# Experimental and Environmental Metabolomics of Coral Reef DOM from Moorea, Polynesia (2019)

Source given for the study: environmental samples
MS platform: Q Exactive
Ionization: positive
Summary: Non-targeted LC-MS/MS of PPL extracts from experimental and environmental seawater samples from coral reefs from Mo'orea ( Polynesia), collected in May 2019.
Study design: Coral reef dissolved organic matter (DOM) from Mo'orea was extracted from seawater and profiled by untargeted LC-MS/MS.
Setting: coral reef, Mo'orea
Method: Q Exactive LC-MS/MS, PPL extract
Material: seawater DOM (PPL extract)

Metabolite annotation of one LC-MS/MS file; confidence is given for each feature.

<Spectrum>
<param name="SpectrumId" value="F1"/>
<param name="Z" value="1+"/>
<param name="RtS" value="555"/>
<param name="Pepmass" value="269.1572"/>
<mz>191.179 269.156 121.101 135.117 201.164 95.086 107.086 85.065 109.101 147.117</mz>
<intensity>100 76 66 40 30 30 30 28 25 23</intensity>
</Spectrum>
Composition C15H25O2S+; not identified further.
Fragment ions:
  269.156 = precursor
  201.164 = C15H21+ loss of H4O2S
  191.179 = C14H23+ loss of CH2O2S
  147.117 = C11H15+
  135.117 = C10H15+
  109.101 = C8H13+
  107.086 = C8H11+
  95.086 = C7H11+
  85.065 = C5H9O+

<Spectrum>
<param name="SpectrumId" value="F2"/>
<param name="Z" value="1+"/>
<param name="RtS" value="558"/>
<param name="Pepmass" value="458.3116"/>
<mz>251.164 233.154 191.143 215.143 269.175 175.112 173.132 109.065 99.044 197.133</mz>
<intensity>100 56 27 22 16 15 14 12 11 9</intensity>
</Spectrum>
Ion C24H44NO7+, likely [M+NH4]+ of C24H40O7; structure open.
Fragment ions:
  269.175 = C15H25O4+
  251.164 = C15H23O3+
  233.154 = C15H21O2+
  215.143 = C15H19O+
  197.133 = C15H17+
  191.143 = C13H19O+
  175.112 = C12H15O+
  173.132 = C13H17+
  109.065 = C7H9O+
  99.044 = C5H7O2+

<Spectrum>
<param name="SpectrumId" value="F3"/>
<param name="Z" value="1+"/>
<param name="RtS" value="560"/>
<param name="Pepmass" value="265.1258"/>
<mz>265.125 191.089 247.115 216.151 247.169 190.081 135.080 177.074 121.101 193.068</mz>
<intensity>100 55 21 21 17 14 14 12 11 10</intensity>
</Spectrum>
Tentative composition C15H21O2S+.
Fragment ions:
  265.125 = precursor
  247.115 = C15H19OS+ loss of H2O
  216.151 = C15H20O+•
  193.068 = C11H13OS+ loss of C4H8O
  191.089 = C12H15S+ loss of C3H6O2
  190.081 = C12H14S+•
  177.074 = C11H13S+ loss of C4H8O2
